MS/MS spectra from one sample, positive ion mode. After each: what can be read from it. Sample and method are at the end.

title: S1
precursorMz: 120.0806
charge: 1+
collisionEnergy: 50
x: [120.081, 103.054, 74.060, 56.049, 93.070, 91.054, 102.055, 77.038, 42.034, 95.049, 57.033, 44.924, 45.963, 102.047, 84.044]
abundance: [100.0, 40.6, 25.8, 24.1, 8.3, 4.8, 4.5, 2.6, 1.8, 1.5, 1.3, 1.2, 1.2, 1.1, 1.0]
assignment: ["C8H10N+ (precursor)", "C8H7+", null, "C3H6N+", "C7H9+", "C7H7+", null, "C6H5+", "C2H4N+", null, null, null, null, null, null]
Ion formula C8H10N+; adduct and structure open. Possibly formed in the source. It comes off at 579 s.

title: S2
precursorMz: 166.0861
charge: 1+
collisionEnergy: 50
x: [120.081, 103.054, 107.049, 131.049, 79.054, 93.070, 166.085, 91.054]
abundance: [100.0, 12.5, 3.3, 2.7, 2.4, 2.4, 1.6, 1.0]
assignment: ["C8H10N+", "C8H7+", "C7H7O+", "C9H7O+", "C6H7+", "C7H9+", "C9H12NO2+ (precursor)", "C7H7+"]
Putatively Phenylalanine (C9H11NO2, [M+H]+): NC(Cc1ccccc1)C(=O)O. It comes off at 576 s.

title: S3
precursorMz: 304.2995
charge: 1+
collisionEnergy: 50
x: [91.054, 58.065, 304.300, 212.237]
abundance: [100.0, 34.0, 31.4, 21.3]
assignment: ["C7H7+", "C3H8N+", "C21H38N+ (precursor)", "C14H30N+"]
Benzododecinium, CCCCCCCCCCCC[N+](C)(C)Cc1ccccc1 or a close isomer (C21H38N, [M]+). It comes off at 577 s.
Possible structures for C21H38N [M]+ (probability): Benzododecinium, CCCCCCCCCCCC[N+](C)(C)Cc1ccccc1 97% | something else 3%

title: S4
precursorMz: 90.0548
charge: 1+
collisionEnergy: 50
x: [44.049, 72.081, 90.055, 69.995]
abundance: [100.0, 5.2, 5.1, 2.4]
assignment: ["C2H6N+", null, "C3H8NO2+ (precursor)", null]
Ion formula C3H8NO2+; adduct and structure open. It comes off at 576 s.
Possible structures for C3H7NO2 [M+H]+ (probability): Alanine, CC(N)C(=O)O 26% | Sarcosine, CNCC(=O)O 3% | beta-Alanine, NCCC(=O)O 3% | something else 68%

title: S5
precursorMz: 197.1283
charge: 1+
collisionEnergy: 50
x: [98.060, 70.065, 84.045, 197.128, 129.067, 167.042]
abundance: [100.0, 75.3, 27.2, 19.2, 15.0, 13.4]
assignment: ["C5H8NO+", "C4H8N+", "C4H6NO+", "C10H17N2O2+ (precursor)", null, null]
Ion formula C10H17N2O2+; adduct and structure open. Possibly formed in the source. It comes off at 575 s.

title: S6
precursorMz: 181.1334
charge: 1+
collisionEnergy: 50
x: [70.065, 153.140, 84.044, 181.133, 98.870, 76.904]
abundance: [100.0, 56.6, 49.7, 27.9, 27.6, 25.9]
assignment: ["C4H8N+", null, "C4H6NO+", "C10H17N2O+ (precursor)", null, null]
Ion formula C10H17N2O+; adduct and structure open. It comes off at 577 s.

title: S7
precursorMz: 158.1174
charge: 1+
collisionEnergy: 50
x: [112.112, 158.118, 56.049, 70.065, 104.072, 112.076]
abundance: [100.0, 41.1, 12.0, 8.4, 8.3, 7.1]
assignment: ["C7H14N+", "C8H16NO2+ (precursor)", "C3H6N+", "C4H8N+", null, "C6H10NO+"]
Ion C8H16NO2+, likely [M+H]+ of C8H15NO2; structure open. Likely class: Carboxylic acids and derivatives. It comes off at 576 s.

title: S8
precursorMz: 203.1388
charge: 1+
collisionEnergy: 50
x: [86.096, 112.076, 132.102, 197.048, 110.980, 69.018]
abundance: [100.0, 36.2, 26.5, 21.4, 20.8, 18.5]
assignment: ["C5H12N+", "C6H10NO+", "C6H14NO2+", null, null, null]
Ion formula C9H19N2O3+; adduct and structure open. Likely class: Carboxylic acids and derivatives. It comes off at 579 s.
Possible structures for C9H18N2O3 [M+H]+ (probability): Ala-Ile, CCC(C)C(NC(=O)C(C)N)C(=O)O 23% | Ala-Leu, CC(C)CC(NC(=O)C(C)N)C(=O)O 7% | something else 70%

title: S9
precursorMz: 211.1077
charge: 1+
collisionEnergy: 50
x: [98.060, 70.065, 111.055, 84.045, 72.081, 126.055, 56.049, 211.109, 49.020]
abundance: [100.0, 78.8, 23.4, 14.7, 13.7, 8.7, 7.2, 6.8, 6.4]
assignment: ["C5H8NO+", "C4H8N+", "C5H7N2O+", "C4H6NO+", "C4H10N+", "C6H8NO2+", "C3H6N+", "C10H15N2O3+ (precursor)", null]
Ion formula C10H15N2O3+; adduct and structure open. It comes off at 575 s.

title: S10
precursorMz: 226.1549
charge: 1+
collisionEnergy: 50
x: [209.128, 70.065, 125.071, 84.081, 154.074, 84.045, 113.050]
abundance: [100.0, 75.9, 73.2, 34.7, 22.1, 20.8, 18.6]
assignment: ["C11H17N2O2+", "C4H8N+", "C6H9N2O+", "C5H10N+", "C7H10N2O2+•", "C4H6NO+", null]
Ion C11H20N3O2+, likely [M+H]+ of C11H19N3O2; structure open. Likely class: Carboxylic acids and derivatives. It comes off at 577 s.
Possible structures for C11H19N3O2 [M+H]+ (probability): NCCCCC1NC(=O)C2CCCN2C1=O 30% | something else 70%

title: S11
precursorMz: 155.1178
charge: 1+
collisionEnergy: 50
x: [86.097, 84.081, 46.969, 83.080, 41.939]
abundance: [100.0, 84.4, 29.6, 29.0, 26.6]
assignment: ["C5H12N+", "C5H10N+", null, null, null]
Ion formula C8H15N2O+; adduct and structure open. It comes off at 578 s.

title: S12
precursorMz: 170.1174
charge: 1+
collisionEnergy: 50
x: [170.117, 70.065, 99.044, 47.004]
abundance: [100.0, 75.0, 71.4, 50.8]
assignment: ["C9H16NO2+ (precursor)", "C4H8N+", "C5H7O2+", null]
Ion formula C9H16NO2+; adduct and structure open. It comes off at 576 s.

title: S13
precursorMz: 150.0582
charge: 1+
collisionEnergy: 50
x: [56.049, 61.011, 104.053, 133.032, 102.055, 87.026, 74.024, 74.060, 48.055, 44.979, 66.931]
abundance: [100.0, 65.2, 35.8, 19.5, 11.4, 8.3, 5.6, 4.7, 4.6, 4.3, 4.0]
assignment: ["C3H6N+", "C2H5S+", "C4H10NS+", "C5H9O2S+", "C4H8NO2+", "C4H7S+", "C2H4NO2+", "C3H8NO+", null, null, null]
Methionine, C5H11NO2S, [M+H]+, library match (level 2). SMILES CSCCC(N)C(=O)O. It comes off at 576 s.

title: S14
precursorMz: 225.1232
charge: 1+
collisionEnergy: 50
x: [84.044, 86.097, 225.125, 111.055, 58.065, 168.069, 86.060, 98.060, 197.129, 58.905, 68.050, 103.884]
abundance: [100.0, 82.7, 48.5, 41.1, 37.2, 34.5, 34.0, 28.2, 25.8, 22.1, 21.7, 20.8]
assignment: ["C4H6NO+", "C5H12N+", "C11H17N2O3+ (precursor)", "C5H7N2O+", "C3H8N+", null, "C4H8NO+", "C5H8NO+", "C10H17N2O2+", null, "C4H6N+", null]
Ion formula C11H17N2O3+; adduct and structure open. It comes off at 577 s.

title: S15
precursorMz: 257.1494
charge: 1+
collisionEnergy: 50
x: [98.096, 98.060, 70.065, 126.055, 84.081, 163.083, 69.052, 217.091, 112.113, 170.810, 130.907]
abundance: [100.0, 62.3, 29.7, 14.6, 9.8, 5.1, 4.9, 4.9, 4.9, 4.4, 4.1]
assignment: ["C6H12N+", "C5H8NO+", "C4H8N+", "C6H8NO2+", "C5H10N+", null, null, null, "C7H14N+", null, null]
Ion formula C12H21N2O4+; adduct and structure open. Likely class: Carboxylic acids and derivatives. It comes off at 577 s.

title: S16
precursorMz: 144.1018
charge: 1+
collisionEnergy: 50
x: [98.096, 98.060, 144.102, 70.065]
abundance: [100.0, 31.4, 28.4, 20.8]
assignment: ["C6H12N+", "C5H8NO+", "C7H14NO2+ (precursor)", "C4H8N+"]
Ion formula C7H14NO2+; adduct and structure open. It comes off at 576 s.

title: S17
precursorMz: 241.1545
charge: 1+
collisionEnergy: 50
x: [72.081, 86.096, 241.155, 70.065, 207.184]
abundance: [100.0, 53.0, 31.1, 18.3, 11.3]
assignment: ["C4H10N+", "C5H12N+", "C12H21N2O3+ (precursor)", "C4H8N+", null]
Ion formula C12H21N2O3+; adduct and structure open. It comes off at 579 s.

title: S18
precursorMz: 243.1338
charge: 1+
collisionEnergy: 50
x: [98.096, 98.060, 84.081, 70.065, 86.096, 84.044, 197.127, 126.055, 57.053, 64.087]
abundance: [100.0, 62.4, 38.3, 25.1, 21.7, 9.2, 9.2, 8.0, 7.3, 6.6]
assignment: ["C6H12N+", "C5H8NO+", "C5H10N+", "C4H8N+", "C5H12N+", "C4H6NO+", "C10H17N2O2+", "C6H8NO2+", null, null]
Ion formula C11H19N2O4+; adduct and structure open. It comes off at 578 s.

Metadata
MS platform: Thermo Orbitrap Exploris 240
Run type: blank
Sample metadata: material: Bacterial cells
Project: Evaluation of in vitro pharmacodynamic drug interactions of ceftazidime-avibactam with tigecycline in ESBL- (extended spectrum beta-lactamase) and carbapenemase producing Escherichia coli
